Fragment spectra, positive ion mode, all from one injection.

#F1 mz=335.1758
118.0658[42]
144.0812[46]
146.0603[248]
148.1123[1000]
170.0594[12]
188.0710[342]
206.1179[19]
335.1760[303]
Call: Peaks explained: 188.0710 C11H10NO2+, 148.1123 C10H14N+, 146.0603 C9H8NO+. Ion formula C21H23N2O2+; adduct and structure open. Confidence 0.99. tR 3.7 min.

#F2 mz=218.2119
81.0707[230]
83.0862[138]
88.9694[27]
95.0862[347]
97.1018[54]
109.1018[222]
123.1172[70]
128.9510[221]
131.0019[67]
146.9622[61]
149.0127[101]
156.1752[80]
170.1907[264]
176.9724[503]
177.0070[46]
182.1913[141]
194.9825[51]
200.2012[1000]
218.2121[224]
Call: Fragment formulas: 200.2012 C12H26NO+, 170.1907 C11H24N+, 95.0862 C7H11+. Ion formula C12H28NO2+; adduct and structure open. Confidence 0.97. tR 3.7 min.

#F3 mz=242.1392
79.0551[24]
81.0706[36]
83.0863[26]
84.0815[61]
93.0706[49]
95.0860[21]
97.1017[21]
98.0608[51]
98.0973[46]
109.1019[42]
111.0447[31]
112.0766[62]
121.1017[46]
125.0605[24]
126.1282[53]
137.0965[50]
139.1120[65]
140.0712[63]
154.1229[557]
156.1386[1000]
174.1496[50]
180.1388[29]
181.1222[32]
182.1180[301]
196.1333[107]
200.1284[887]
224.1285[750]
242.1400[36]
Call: Ion formula C12H20NO4+; adduct and structure open. Confidence 0.99. tR 3.6 min.

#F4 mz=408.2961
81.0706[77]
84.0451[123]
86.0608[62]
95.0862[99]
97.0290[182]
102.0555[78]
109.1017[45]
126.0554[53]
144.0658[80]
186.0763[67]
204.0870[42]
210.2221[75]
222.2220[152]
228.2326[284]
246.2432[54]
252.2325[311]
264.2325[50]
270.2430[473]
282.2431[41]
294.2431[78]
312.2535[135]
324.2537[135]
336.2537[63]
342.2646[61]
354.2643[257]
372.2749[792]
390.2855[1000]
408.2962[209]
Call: Fragments: 390.2855 C20H40NO6+, 372.2749 C20H38NO5+, 270.2430 C16H32NO2+. C20H42NO7+; most likely C20H41NO7 as [M+H]+. No structure assigned. Confidence 0.99. tR 4.0 min.
Possible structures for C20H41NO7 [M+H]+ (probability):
- CCCCCCCCCCCC(O)C(CO)NC(C=O)C(O)C(O)C(O)CO (in silico), p=10%
- other, p=90%

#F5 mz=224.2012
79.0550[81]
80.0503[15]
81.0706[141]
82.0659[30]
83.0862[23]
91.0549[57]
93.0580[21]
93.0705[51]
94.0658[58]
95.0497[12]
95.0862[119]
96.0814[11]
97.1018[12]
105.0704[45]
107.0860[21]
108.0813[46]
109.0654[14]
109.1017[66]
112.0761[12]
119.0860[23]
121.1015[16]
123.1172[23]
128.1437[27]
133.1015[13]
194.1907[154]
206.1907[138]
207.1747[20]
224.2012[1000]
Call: Assigned ions: 194.1907 C13H24N+, 81.0706 C6H9+. Ion formula C14H26NO+; adduct and structure open. Confidence 0.97. tR 4.0 min.

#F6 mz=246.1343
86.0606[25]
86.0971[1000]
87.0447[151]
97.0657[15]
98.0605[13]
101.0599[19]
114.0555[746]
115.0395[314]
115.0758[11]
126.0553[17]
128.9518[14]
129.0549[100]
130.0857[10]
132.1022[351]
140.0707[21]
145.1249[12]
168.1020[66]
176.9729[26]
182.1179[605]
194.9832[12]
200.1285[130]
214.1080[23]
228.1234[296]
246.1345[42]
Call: Main product ions: 228.1234 C11H18NO4+, 182.1179 C10H16NO2+, 132.1022 C6H14NO2+, 115.0395 C5H7O3+, 114.0555 C5H8NO2+, 86.0971 C5H12N+. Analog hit: 2-(3-carboxypropanoylamino)-3-methylpentanoic acid | CCC(C)C(NC(=O)CCC(=O)O)C(=O)O | [M+H]+ | delta +14.0157 | +CH2. Likely C11H19NO5, observed as [M+H]+. Most simply one more CH2 (methylated form or homolog), position undetermined. The formula is firmer than the structure. tR 3.5 min.

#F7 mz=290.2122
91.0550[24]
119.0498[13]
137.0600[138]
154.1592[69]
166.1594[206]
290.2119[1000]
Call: C18H28NO2+; most likely C18H27NO2 as [M+H]+. No structure assigned. Confidence 0.89. tR 3.3 min.

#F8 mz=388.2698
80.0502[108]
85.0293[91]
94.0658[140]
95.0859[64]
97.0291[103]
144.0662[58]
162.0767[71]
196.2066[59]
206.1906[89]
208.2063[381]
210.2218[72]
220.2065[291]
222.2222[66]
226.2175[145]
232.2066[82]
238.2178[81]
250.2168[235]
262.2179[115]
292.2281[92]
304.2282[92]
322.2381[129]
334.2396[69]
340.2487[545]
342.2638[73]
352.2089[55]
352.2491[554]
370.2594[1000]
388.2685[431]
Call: Assigned ions: 370.2594 C20H36NO5+, 352.2491 C20H34NO4+. Ion formula C20H38NO6+; adduct and structure open. Confidence 0.99. tR 3.9 min.

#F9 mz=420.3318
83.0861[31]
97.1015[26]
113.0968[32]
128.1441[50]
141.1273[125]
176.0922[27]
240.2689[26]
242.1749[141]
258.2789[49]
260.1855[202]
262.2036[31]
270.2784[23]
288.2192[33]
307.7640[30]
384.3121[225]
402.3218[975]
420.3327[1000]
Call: Peaks explained: 402.3218 C22H44NO5+, 384.3121 C22H42NO4+, 141.1273 C9H17O+, 128.1441 C8H18N+. Best ion formula, uncertain: C22H46NO6+. Confidence 0.58. tR 3.9 min.

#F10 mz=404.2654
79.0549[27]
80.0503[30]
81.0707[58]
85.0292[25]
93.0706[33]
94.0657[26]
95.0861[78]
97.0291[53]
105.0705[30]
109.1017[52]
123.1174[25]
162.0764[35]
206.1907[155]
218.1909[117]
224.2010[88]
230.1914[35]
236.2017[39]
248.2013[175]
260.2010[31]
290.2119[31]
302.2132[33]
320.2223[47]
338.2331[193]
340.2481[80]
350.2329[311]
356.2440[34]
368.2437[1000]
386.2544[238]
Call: Peaks explained: 386.2544 C20H36NO6+, 368.2437 C20H34NO5+, 350.2329 C20H32NO4+. C20H38NO7+; most likely C20H37NO7 as [M+H]+. No structure assigned. Confidence 0.91. tR 3.9 min.

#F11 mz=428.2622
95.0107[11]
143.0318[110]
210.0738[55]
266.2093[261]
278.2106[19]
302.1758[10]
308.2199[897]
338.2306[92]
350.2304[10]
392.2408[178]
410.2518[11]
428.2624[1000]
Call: Fragment formulas: 308.2199 C16H31NNaO3+, 266.2093 C14H29NNaO2+, 143.0318 C4H8NaO4+. C20H39NNaO7+; most likely C20H39NO7 as [M+Na]+. No structure assigned. Confidence 0.97. tR 3.9 min.

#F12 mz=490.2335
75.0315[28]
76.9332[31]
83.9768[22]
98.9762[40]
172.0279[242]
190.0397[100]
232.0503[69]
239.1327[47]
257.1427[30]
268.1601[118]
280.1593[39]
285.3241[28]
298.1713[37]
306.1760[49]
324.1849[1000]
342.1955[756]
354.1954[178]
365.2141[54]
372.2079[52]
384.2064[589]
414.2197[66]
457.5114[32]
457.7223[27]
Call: No annotation. tR 3.9 min.

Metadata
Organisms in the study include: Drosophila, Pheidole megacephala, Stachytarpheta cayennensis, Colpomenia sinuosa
Instrument: Q Exactive
Preparation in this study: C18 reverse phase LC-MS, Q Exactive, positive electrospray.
This injection: latitude and longitude as deposited: 21.63 N, 158.04 W; material: insect; extract: methanol-water (4:1); method: C18 reverse phase, positive mode, Q Exactive
Dataset: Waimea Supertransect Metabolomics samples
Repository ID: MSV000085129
